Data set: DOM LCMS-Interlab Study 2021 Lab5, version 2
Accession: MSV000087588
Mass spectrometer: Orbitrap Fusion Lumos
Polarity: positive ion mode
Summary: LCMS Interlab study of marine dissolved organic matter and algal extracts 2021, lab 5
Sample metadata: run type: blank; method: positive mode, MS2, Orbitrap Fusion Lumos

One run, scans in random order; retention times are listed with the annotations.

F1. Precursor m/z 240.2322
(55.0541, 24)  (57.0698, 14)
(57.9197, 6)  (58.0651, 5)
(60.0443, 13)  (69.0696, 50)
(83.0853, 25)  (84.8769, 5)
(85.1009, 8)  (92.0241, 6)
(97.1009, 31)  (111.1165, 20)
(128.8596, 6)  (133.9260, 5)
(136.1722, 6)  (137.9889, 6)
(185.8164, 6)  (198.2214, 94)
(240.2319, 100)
Composition C15H30NO+; not identified further. tR 6.8 min.
Assigned peaks: m/z 240.2319 C15H30NO+ precursor; m/z 198.2214 C13H28N+ (C2H2O lost); m/z 111.1165 C8H15+; m/z 97.1009 C7H13+; m/z 85.1009 C6H13+; m/z 83.0853 C6H11+; m/z 69.0696 C5H9+; m/z 60.0443 C2H6NO+; m/z 58.0651 C3H8N+; m/z 57.0698 C4H9+; m/z 55.0541 C4H7+

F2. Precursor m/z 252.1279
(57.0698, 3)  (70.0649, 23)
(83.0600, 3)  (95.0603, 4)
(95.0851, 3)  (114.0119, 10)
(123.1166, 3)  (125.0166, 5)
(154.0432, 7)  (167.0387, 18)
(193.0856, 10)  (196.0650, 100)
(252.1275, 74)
Composition C11H18N5S+; not identified further. tR 6.8 min.
Assigned peaks: m/z 252.1275 C11H18N5S+ precursor; m/z 196.0650 C7H10N5S+ (C4H8 lost); m/z 167.0387 C6H7N4S+ (C5H11N lost); m/z 154.0432 C6H8N3S+ (C5H10N2 lost); m/z 125.0166 C5H5N2S+; m/z 114.0119 C3H4N3S+; m/z 95.0603 C5H7N2+; m/z 70.0649 C4H8N+

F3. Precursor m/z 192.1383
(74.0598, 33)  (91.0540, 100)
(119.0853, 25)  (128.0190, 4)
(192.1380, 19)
Ion C12H18NO+, likely [M+H]+ of C12H17NO; structure open. tR 6.7 min.
Assigned peaks: m/z 192.1380 C12H18NO+ precursor; m/z 119.0853 C9H11+ (C3H7NO lost); m/z 91.0540 C7H7+; m/z 74.0598 C3H8NO+
Candidates for C12H17NO [M+H]+, with the chance of each: 0.48 N-methyl-N-(1-phenylpropan-2-yl)acetamide, CC(=O)N(C)C(C)Cc1ccccc1; 0.52 other

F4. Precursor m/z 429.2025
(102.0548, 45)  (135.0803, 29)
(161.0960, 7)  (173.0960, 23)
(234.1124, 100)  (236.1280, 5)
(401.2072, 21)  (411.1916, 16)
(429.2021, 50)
Ion C23H29N2O6+, likely [M+H]+ of C23H28N2O6; structure open. tR 6.8 min.
Assigned peaks: m/z 429.2021 C23H29N2O6+ precursor; m/z 411.1916 C23H27N2O5+ (H2O lost); m/z 401.2072 C22H29N2O5+ (CO lost); m/z 236.1280 C13H18NO3+; m/z 234.1124 C13H16NO3+; m/z 173.0960 C12H13O+; m/z 161.0960 C11H13O+; m/z 135.0803 C9H11O+; m/z 102.0548 C4H8NO2+
Candidates for C23H28N2O6 [M+H]+, with the chance of each: 0.15 CC(C)(c1ccc(OCC(O)CNC=O)cc1)c1ccc(OCC2CNC(=O)O2)cc1 (in silico); 0.85 other

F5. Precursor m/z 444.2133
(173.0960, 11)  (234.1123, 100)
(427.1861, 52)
Composition C23H30N3O6+; not identified further. tR 7.6 min.
Assigned peaks: m/z 427.1861 C23H27N2O6+ (NH3 lost); m/z 234.1123 C13H16NO3+; m/z 173.0960 C12H13O+

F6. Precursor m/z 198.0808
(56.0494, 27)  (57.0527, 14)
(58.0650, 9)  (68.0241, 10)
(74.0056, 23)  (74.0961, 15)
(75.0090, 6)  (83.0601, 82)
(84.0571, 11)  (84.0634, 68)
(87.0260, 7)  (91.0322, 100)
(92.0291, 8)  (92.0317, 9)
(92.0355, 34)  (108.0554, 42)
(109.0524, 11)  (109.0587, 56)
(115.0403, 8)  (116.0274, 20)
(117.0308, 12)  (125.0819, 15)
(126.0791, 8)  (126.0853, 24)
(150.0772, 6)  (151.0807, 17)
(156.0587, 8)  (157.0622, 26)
Composition C7H12N5S+; not identified further. Likely class: Triazines. tR 7.4 min.
Assigned peaks: m/z 156.0587 C6H10N3S+ (CH2N2 lost); m/z 150.0772 C6H8N5+ (CH4S lost); m/z 125.0819 C5H9N4+ (C2H3NS lost); m/z 116.0274 C3H6N3S+ (C4H6N2 lost); m/z 108.0554 C5H6N3+ (C2H6N2S lost); m/z 91.0322 C2H7N2S+; m/z 87.0260 C4H7S+; m/z 83.0601 C4H7N2+; m/z 74.0056 C2H4NS+; m/z 58.0650 C3H8N+; m/z 56.0494 C3H6N+

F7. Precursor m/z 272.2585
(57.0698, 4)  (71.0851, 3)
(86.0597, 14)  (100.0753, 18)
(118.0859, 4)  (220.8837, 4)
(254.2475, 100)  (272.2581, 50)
Ion C16H34NO2+, likely [M+H]+ of C16H33NO2; structure open. tR 7.6 min.
Assigned peaks: m/z 272.2581 C16H34NO2+ precursor; m/z 254.2475 C16H32NO+ (H2O lost); m/z 100.0753 C5H10NO+; m/z 86.0597 C4H8NO+
Candidates for C16H33NO2 [M+H]+, with the chance of each: 0.11 CCCCCCCCCCCCN1CCOC(O)C1 (in silico); 0.89 other

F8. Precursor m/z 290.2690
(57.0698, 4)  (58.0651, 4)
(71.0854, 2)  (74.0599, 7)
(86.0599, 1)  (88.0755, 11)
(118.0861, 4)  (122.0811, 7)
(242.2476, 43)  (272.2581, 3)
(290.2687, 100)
Ion C16H36NO3+, likely [M+H]+ of C16H35NO3; structure open. tR 7.5 min.
Assigned peaks: m/z 290.2687 C16H36NO3+ precursor; m/z 272.2581 C16H34NO2+ (H2O lost); m/z 242.2476 C15H32NO+ (CH4O2 lost); m/z 122.0811 C4H12NO3+; m/z 118.0861 C5H12NO2+; m/z 88.0755 C4H10NO+; m/z 74.0599 C3H8NO+; m/z 71.0854 C5H11+; m/z 58.0651 C3H8N+; m/z 57.0698 C4H9+
Candidates for C16H35NO3 [M+H]+, with the chance of each: 0.49 N,N-bis(2-hydroxyethyl)dodecan-1-amine oxide, CCCCCCCCCCCC[N+]([O-])(CCO)CCO; 0.51 other

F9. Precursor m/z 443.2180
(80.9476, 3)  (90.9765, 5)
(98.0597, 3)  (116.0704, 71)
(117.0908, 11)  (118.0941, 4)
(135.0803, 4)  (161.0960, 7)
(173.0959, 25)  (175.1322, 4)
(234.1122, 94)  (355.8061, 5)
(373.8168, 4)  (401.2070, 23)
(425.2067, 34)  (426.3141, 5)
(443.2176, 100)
Composition C24H31N2O6+; not identified further. tR 6.8 min.
Assigned peaks: m/z 443.2176 C24H31N2O6+ precursor; m/z 425.2067 C24H29N2O5+ (H2O lost); m/z 401.2070 C22H29N2O5+ (C2H2O lost); m/z 234.1122 C13H16NO3+; m/z 175.1322 C9H19O3+; m/z 173.0959 C12H13O+; m/z 161.0960 C11H13O+; m/z 135.0803 C9H11O+; m/z 117.0908 C6H13O2+; m/z 116.0704 C5H10NO2+

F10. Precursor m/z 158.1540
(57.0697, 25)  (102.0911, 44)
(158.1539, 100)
Ion C9H20NO+, likely [M+H]+ of C9H19NO; structure open. tR 7.9 min.
Assigned peaks: m/z 158.1539 C9H20NO+ precursor; m/z 102.0911 C5H12NO+ (C4H8 lost); m/z 57.0697 C4H9+

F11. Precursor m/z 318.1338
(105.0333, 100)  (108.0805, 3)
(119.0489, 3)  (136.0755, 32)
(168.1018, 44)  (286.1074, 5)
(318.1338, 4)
Ion C17H20NO5+, likely [M+H]+ of C17H19NO5; structure open. tR 7.0 min.
Assigned peaks: m/z 318.1338 C17H20NO5+ precursor; m/z 286.1074 C16H16NO4+ (CH4O lost); m/z 168.1018 C9H14NO2+; m/z 136.0755 C8H10NO+; m/z 105.0333 C7H5O+
Candidates for C17H19NO5 [M+H]+, with the chance of each: 0.42 COC(=O)C1C(OC(=O)c2ccccc2)CC2CCC1N2C=O; 0.58 other

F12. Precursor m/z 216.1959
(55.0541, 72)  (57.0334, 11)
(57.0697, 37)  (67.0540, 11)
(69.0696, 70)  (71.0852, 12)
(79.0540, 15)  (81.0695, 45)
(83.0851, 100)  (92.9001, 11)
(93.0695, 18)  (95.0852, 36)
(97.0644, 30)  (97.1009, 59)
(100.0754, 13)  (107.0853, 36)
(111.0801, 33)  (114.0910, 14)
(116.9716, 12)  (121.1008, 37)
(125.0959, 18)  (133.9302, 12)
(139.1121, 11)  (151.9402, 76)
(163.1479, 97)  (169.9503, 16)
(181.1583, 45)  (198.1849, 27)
Composition C12H26NO2+; not identified further. tR 6.4 min.
Assigned peaks: m/z 198.1849 C12H24NO+ (H2O lost); m/z 181.1583 C12H21O+ (H2O + NH3 lost); m/z 163.1479 C12H19+ (2 H2O + NH3 lost); m/z 139.1121 C9H15O+ (C3H11NO lost); m/z 121.1008 C9H13+ (C3H13NO2 lost); m/z 114.0910 C6H12NO+; m/z 111.0801 C7H11O+; m/z 107.0853 C8H11+; m/z 100.0754 C5H10NO+; m/z 97.1009 C7H13+; m/z 97.0644 C6H9O+; m/z 95.0852 C7H11+; m/z 93.0695 C7H9+; m/z 83.0851 C6H11+; m/z 81.0695 C6H9+; m/z 79.0540 C6H7+; m/z 71.0852 C5H11+; m/z 69.0696 C5H9+; m/z 67.0540 C5H7+; m/z 57.0697 C4H9+; m/z 57.0334 C3H5O+; m/z 55.0541 C4H7+
Candidates for C12H25NO2 [M+H]+, with the chance of each: 0.15 12-hydroxydodecanamide, NC(=O)CCCCCCCCCCCO; 0.07 3-hydroxydodecanamide, CCCCCCCCCC(O)CC(N)=O; 0.78 other

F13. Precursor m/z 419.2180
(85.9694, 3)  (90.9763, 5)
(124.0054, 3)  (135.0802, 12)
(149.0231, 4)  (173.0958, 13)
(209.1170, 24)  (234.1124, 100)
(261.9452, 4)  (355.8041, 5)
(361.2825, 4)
Ion C22H31N2O6+, likely [M+NH4]+ of C22H27NO6; structure open. tR 6.9 min.
Assigned peaks: m/z 234.1124 C13H16NO3+; m/z 209.1170 C12H17O3+; m/z 173.0958 C12H13O+; m/z 149.0231 C8H5O3+; m/z 135.0802 C9H11O+
Candidates for C22H27NO6 [M+NH4]+, with the chance of each: 0.19 CC(C)(c1ccc(OCC(O)CO)cc1)c1ccc(OCC2CNC(=O)O2)cc1 (in silico); 0.81 other

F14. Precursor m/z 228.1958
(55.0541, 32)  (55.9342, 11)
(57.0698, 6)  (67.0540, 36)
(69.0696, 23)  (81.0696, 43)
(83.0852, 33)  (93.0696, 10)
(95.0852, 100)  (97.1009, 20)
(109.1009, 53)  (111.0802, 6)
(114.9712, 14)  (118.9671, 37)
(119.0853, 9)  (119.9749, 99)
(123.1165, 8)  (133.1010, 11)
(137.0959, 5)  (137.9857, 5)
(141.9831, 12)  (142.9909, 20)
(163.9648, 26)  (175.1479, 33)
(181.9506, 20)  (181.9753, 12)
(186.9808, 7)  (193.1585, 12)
Composition C13H26NO2+; not identified further. tR 7.9 min.
Assigned peaks: m/z 193.1585 C13H21O+ (H2O + NH3 lost); m/z 175.1479 C13H19+ (2 H2O + NH3 lost); m/z 133.1010 C10H13+ (C3H13NO2 lost); m/z 123.1165 C9H15+; m/z 119.0853 C9H11+; m/z 111.0802 C7H11O+; m/z 109.1009 C8H13+; m/z 97.1009 C7H13+; m/z 95.0852 C7H11+; m/z 93.0696 C7H9+; m/z 83.0852 C6H11+; m/z 81.0696 C6H9+; m/z 69.0696 C5H9+; m/z 67.0540 C5H7+; m/z 57.0698 C4H9+; m/z 55.0541 C4H7+

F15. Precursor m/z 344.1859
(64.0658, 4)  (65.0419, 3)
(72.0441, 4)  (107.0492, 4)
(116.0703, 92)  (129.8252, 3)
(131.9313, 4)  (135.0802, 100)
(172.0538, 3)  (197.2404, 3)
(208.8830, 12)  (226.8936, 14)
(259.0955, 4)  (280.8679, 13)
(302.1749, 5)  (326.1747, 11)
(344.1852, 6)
Composition C20H26NO4+; not identified further. tR 6.8 min.
Assigned peaks: m/z 344.1852 C20H26NO4+ precursor; m/z 326.1747 C20H24NO3+ (H2O lost); m/z 302.1749 C18H24NO3+ (C2H2O lost); m/z 259.0955 C15H15O4+ (C5H11N lost); m/z 135.0802 C9H11O+; m/z 116.0703 C5H10NO2+; m/z 72.0441 C3H6NO+
